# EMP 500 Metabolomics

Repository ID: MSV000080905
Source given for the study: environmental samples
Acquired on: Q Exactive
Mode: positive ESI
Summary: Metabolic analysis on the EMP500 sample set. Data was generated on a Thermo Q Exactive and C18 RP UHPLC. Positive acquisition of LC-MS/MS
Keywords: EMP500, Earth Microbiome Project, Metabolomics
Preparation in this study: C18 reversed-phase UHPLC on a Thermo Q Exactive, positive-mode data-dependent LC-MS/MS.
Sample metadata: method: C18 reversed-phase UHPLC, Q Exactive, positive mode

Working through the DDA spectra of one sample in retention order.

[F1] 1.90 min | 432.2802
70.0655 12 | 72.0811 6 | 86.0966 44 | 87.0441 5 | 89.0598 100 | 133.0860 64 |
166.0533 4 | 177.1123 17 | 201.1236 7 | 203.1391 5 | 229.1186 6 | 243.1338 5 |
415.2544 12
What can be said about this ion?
Composition C18H42NO10+; not identified further. Class: Organooxygen compounds. (p = 1.00).
Peak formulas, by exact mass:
415.2544 = C18H39O10+
177.1123 = C8H17O4+
89.0598 = C4H9O2+
87.0441 = C4H7O2+

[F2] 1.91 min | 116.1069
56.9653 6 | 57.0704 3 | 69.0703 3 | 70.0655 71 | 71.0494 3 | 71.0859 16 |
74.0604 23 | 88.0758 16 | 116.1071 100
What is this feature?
Composition C6H14NO+; not identified further. Class: Fatty Acyls. (p = 1.00).
Peak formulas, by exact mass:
116.1071 = C6H14NO+ (precursor)
88.0758 = C4H10NO+
74.0604 = C3H8NO+
71.0859 = C5H11+
71.0494 = C4H7O+
70.0655 = C4H8N+
69.0703 = C5H9+
57.0704 = C4H9+

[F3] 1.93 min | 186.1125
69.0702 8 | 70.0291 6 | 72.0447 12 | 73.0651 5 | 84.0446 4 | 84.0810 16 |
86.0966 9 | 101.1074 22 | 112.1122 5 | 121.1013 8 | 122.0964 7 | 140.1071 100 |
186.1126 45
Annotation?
C9H16NO3+; most likely C9H15NO3 as [M+H]+. No structure assigned. (p = 0.87).
Peak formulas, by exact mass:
186.1126 = C9H16NO3+ (precursor)
140.1071 = C8H14NO+
122.0964 = C8H12N+
112.1122 = C7H14N+
86.0966 = C5H12N+
84.0810 = C5H10N+
84.0446 = C4H6NO+
73.0651 = C4H9O+
72.0447 = C3H6NO+
70.0291 = C3H4NO+
69.0702 = C5H9+

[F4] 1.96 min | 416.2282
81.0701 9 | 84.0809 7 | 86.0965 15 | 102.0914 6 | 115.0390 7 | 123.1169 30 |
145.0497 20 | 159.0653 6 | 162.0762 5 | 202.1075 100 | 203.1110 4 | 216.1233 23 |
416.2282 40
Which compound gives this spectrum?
C20H34NO8+; most likely C20H33NO8 as [M+H]+. No structure assigned. (p = 0.93).
Candidates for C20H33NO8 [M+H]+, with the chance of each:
COC(=O)CCC(=O)OC1CC(C)(C)N(CCOC(=O)CCC(=O)O)C(C)(C)C1 (in silico) 21%
none of these 79%
Peak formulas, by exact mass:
416.2282 = C20H34NO8+ (precursor)
216.1233 = C10H18NO4+
202.1075 = C9H16NO4+
162.0762 = C6H12NO4+
159.0653 = C7H11O4+
145.0497 = C6H9O4+
123.1169 = C9H15+
115.0390 = C5H7O3+
102.0914 = C5H12NO+
86.0965 = C5H12N+
84.0809 = C5H10N+
81.0701 = C6H9+

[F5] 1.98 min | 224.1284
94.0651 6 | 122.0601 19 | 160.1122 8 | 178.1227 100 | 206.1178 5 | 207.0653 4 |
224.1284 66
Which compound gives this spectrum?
Composition C12H18NO3+; not identified further. (p = 1.00).
Peak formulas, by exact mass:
224.1284 = C12H18NO3+ (precursor)
206.1178 = C12H16NO2+
178.1227 = C11H16NO+
160.1122 = C11H14N+
122.0601 = C7H8NO+
94.0651 = C6H8N+

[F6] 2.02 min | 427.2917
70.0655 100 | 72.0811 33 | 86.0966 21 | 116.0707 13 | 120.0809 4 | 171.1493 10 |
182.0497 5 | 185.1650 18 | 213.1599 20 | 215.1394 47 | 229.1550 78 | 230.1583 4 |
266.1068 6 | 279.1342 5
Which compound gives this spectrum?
C21H39N4O5+; most likely C21H38N4O5 as [M+H]+. No structure assigned. (p = 0.98).
Peak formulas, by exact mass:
229.1550 = C11H21N2O3+
215.1394 = C10H19N2O3+
213.1599 = C11H21N2O2+
185.1650 = C10H21N2O+
171.1493 = C9H19N2O+
120.0809 = C8H10N+
116.0707 = C5H10NO2+
86.0966 = C5H12N+
72.0811 = C4H10N+
70.0655 = C4H8N+

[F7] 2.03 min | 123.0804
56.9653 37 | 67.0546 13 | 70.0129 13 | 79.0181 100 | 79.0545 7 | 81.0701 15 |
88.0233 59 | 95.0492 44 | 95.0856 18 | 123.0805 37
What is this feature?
C8H11O+; most likely C8H10O as [M+H]+. No structure assigned. (p = 0.97).
Peak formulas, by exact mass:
123.0805 = C8H11O+ (precursor)
95.0856 = C7H11+
95.0492 = C6H7O+
81.0701 = C6H9+
79.0545 = C6H7+
79.0181 = C5H3O+
67.0546 = C5H7+

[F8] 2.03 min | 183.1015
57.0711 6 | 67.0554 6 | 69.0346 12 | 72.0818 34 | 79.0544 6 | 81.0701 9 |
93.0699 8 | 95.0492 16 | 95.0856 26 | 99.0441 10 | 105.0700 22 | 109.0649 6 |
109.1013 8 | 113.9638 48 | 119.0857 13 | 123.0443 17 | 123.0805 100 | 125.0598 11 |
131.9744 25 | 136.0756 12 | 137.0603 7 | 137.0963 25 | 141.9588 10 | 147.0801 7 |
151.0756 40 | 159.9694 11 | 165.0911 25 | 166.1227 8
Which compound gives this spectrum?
Composition C10H15O3+; not identified further. (p = 0.98).
Peak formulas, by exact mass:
165.0911 = C10H13O2+
151.0756 = C9H11O2+
147.0801 = C10H11O+
137.0963 = C9H13O+
137.0603 = C8H9O2+
125.0598 = C7H9O2+
123.0805 = C8H11O+
123.0443 = C7H7O2+
119.0857 = C9H11+
109.1013 = C8H13+
109.0649 = C7H9O+
105.0700 = C8H9+
99.0441 = C5H7O2+
95.0856 = C7H11+
95.0492 = C6H7O+
93.0699 = C7H9+
81.0701 = C6H9+
79.0544 = C6H7+

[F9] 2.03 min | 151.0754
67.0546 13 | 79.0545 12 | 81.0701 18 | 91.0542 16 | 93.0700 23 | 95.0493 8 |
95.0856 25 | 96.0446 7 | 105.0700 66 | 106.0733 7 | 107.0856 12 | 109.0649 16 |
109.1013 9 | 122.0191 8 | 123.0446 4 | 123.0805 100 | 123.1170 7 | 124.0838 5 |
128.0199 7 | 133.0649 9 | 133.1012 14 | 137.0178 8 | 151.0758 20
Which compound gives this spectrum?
Composition C9H11O2+; not identified further. (p = 1.00) Possibly an in-source product of F8.
Peak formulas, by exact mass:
151.0758 = C9H11O2+ (precursor)
133.0649 = C9H9O+
123.0805 = C8H11O+
123.0446 = C7H7O2+
109.0649 = C7H9O+
107.0856 = C8H11+
105.0700 = C8H9+
95.0856 = C7H11+
95.0493 = C6H7O+
93.0700 = C7H9+
91.0542 = C7H7+
81.0701 = C6H9+
79.0545 = C6H7+
67.0546 = C5H7+

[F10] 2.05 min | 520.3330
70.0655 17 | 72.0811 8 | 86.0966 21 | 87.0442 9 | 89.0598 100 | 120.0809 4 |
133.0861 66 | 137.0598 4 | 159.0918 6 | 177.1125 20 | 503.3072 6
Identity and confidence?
Composition C22H50NO12+; not identified further. Class: Organooxygen compounds. (p = 0.96).
Peak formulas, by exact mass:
503.3072 = C22H47O12+
177.1125 = C8H17O4+
137.0598 = C8H9O2+
89.0598 = C4H9O2+
87.0442 = C4H7O2+

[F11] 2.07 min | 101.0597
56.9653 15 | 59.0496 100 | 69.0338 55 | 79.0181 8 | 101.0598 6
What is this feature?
Composition C5H9O2+; not identified further. (p = 0.99).
Peak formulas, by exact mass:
101.0598 = C5H9O2+ (precursor)
69.0338 = C4H5O+
59.0496 = C3H7O+

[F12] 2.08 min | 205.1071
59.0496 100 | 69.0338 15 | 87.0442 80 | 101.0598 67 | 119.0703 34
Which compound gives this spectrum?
C9H17O5+; most likely C9H16O5 as [M+H]+. No structure assigned. (p = 0.98).
Candidates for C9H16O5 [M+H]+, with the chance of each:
[(2R)-4-methoxy-4-oxobutan-2-yl] (3R)-3-hydroxybutanoate, COC(=O)CC(C)OC(=O)CC(C)O (in silico) 11%
none of these 89%
Peak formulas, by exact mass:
119.0703 = C5H11O3+
101.0598 = C5H9O2+
87.0442 = C4H7O2+
69.0338 = C4H5O+
59.0496 = C3H7O+

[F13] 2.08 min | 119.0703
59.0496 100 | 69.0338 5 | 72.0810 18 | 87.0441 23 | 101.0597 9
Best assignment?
Composition C5H11O3+; not identified further. (p = 1.00) Possibly an in-source product of F12.
Peak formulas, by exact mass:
101.0597 = C5H9O2+
87.0441 = C4H7O2+
69.0338 = C4H5O+
59.0496 = C3H7O+

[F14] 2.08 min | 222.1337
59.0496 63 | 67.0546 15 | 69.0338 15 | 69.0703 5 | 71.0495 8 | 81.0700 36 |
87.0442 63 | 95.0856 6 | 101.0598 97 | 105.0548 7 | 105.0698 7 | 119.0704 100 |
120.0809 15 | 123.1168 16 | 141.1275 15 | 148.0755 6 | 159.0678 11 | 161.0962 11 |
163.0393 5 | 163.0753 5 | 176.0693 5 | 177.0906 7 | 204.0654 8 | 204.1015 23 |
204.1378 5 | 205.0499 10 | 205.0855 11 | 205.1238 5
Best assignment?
C9H20NO5+; most likely C9H16O5 as [M+NH4]+. No structure assigned. (p = 0.92).
Candidates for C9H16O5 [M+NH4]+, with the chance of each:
[(2R)-4-methoxy-4-oxobutan-2-yl] (3R)-3-hydroxybutanoate, COC(=O)CC(C)OC(=O)CC(C)O (in silico) 15%
none of these 85%
Peak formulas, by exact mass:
119.0704 = C5H11O3+
105.0698 = C8H9+
105.0548 = C4H9O3+
101.0598 = C5H9O2+
95.0856 = C7H11+
87.0442 = C4H7O2+
81.0700 = C6H9+
71.0495 = C4H7O+
69.0703 = C5H9+
69.0338 = C4H5O+
67.0546 = C5H7+
59.0496 = C3H7O+

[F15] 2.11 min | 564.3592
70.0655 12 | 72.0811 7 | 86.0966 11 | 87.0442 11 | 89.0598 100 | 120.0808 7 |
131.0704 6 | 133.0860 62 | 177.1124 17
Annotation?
Composition C24H54NO13+; not identified further. (p = 1.00).
Peak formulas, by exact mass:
177.1124 = C8H17O4+
131.0704 = C6H11O3+
89.0598 = C4H9O2+
87.0442 = C4H7O2+

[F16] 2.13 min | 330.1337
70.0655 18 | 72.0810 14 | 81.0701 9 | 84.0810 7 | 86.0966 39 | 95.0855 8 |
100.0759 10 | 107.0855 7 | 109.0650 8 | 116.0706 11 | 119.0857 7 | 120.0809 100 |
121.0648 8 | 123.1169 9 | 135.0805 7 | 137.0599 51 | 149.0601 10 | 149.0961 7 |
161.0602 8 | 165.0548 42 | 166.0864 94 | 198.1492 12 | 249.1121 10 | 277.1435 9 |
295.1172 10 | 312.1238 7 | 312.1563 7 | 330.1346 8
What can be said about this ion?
C18H20NO5+; most likely C18H19NO5 as [M+H]+. No structure assigned. (p = 0.82).
Peak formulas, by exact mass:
330.1346 = C18H20NO5+ (precursor)
312.1238 = C18H18NO4+
249.1121 = C14H17O4+
166.0864 = C9H12NO2+
165.0548 = C9H9O3+
161.0602 = C10H9O2+
149.0961 = C10H13O+
149.0601 = C9H9O2+
137.0599 = C8H9O2+
135.0805 = C9H11O+
123.1169 = C9H15+
121.0648 = C8H9O+
120.0809 = C8H10N+
119.0857 = C9H11+
116.0706 = C5H10NO2+
109.0650 = C7H9O+
107.0855 = C8H11+
100.0759 = C5H10NO+
95.0855 = C7H11+
86.0966 = C5H12N+
84.0810 = C5H10N+
81.0701 = C6H9+
72.0810 = C4H10N+
70.0655 = C4H8N+

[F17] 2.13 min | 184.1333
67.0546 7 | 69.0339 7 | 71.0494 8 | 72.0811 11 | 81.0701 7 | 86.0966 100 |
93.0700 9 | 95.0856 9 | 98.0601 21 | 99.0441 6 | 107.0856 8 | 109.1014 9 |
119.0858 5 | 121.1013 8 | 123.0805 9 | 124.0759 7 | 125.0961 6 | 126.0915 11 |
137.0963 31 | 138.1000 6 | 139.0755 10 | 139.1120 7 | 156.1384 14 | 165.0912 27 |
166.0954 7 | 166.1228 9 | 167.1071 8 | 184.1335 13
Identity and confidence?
Composition C10H18NO2+; not identified further. (p = 0.93).
Peak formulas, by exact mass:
184.1335 = C10H18NO2+ (precursor)
167.1071 = C10H15O2+
166.1228 = C10H16NO+
156.1384 = C9H18NO+
139.1120 = C9H15O+
139.0755 = C8H11O2+
137.0963 = C9H13O+
126.0915 = C7H12NO+
125.0961 = C8H13O+
124.0759 = C7H10NO+
123.0805 = C8H11O+
119.0858 = C9H11+
109.1014 = C8H13+
107.0856 = C8H11+
99.0441 = C5H7O2+
98.0601 = C5H8NO+
95.0856 = C7H11+
93.0700 = C7H9+
86.0966 = C5H12N+
81.0701 = C6H9+
72.0811 = C4H10N+
71.0494 = C4H7O+
69.0339 = C4H5O+
67.0546 = C5H7+

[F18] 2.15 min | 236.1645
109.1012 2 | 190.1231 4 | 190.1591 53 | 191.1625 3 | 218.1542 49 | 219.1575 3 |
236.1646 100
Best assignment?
Composition C14H22NO2+; not identified further. (p = 1.00).
Peak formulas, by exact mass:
236.1646 = C14H22NO2+ (precursor)
218.1542 = C14H20NO+
190.1591 = C13H20N+
190.1231 = C12H16NO+
109.1012 = C8H13+

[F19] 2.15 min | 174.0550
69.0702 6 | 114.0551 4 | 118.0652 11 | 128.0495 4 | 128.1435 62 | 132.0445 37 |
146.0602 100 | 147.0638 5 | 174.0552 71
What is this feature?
Composition C10H8NO2+; not identified further. (p = 1.00).
Candidates, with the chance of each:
(2-oxo-2,3-dihydro-1H-indol-3-yl)acetic acid, O=C(O)CC1C(O)=Nc2ccccc21 as [M+H-H2O]+ 47%
1,8b-dihydrofuro[2,3-b]indol-2-one, O=C1CC2C(=Nc3ccccc32)O1 as [M+H]+ 4%
none of these 49%
Peak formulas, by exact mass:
174.0552 = C10H8NO2+ (precursor)
146.0602 = C9H8NO+
132.0445 = C8H6NO+
128.0495 = C9H6N+
118.0652 = C8H8N+

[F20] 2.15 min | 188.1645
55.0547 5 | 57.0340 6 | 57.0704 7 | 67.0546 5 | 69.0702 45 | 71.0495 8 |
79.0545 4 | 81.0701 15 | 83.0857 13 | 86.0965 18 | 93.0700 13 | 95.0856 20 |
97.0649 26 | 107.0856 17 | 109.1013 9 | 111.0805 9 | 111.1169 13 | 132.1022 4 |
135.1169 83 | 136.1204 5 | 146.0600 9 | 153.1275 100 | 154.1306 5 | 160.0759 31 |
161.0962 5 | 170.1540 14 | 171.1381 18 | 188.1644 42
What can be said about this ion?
Composition C10H22NO2+; not identified further. (p = 1.00).
Peak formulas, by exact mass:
188.1644 = C10H22NO2+ (precursor)
171.1381 = C10H19O2+
170.1540 = C10H20NO+
153.1275 = C10H17O+
132.1022 = C6H14NO2+
111.1169 = C8H15+
111.0805 = C7H11O+
109.1013 = C8H13+
107.0856 = C8H11+
97.0649 = C6H9O+
95.0856 = C7H11+
93.0700 = C7H9+
86.0965 = C5H12N+
83.0857 = C6H11+
81.0701 = C6H9+
79.0545 = C6H7+
71.0495 = C4H7O+
69.0702 = C5H9+
67.0546 = C5H7+
57.0704 = C4H9+
57.0340 = C3H5O+
55.0547 = C4H7+

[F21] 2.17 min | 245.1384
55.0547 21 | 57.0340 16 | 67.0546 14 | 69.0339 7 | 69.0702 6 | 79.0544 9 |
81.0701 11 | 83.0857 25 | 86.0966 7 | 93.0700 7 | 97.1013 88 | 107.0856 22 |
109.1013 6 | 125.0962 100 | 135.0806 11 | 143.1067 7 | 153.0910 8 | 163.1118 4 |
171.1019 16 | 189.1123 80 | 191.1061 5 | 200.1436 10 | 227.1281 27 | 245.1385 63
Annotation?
Composition C12H21O5+; not identified further. (p = 1.00).
Peak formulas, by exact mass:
245.1385 = C12H21O5+ (precursor)
227.1281 = C12H19O4+
191.1061 = C12H15O2+
189.1123 = C9H17O4+
171.1019 = C9H15O3+
163.1118 = C11H15O+
153.0910 = C9H13O2+
143.1067 = C8H15O2+
135.0806 = C9H11O+
125.0962 = C8H13O+
109.1013 = C8H13+
107.0856 = C8H11+
97.1013 = C7H13+
93.0700 = C7H9+
83.0857 = C6H11+
81.0701 = C6H9+
79.0544 = C6H7+
69.0702 = C5H9+
69.0339 = C4H5O+
67.0546 = C5H7+
57.0340 = C3H5O+
55.0547 = C4H7+

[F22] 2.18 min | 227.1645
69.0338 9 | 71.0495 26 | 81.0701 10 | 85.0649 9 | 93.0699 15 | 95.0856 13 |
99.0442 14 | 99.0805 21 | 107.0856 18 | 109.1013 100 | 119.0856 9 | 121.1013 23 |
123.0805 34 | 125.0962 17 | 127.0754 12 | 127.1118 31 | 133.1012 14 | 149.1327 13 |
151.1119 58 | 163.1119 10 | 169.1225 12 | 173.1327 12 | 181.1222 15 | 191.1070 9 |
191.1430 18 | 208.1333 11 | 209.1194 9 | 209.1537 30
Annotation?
C13H23O3+; most likely C13H22O3 as [M+H]+. No structure assigned. (p = 0.88).
Candidates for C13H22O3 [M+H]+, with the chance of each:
6,6-dimethyl-2,5,10-undecanetrione, CC(=O)CCCC(C)(C)C(=O)CCC(C)=O 15%
none of these 85%
Peak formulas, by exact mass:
209.1537 = C13H21O2+
191.1430 = C13H19O+
181.1222 = C11H17O2+
173.1327 = C13H17+
169.1225 = C10H17O2+
163.1119 = C11H15O+
151.1119 = C10H15O+
149.1327 = C11H17+
127.1118 = C8H15O+
127.0754 = C7H11O2+
125.0962 = C8H13O+
123.0805 = C8H11O+
119.0856 = C9H11+
109.1013 = C8H13+
107.0856 = C8H11+
99.0805 = C6H11O+
99.0442 = C5H7O2+
95.0856 = C7H11+
93.0699 = C7H9+
85.0649 = C5H9O+
81.0701 = C6H9+
71.0495 = C4H7O+
69.0338 = C4H5O+
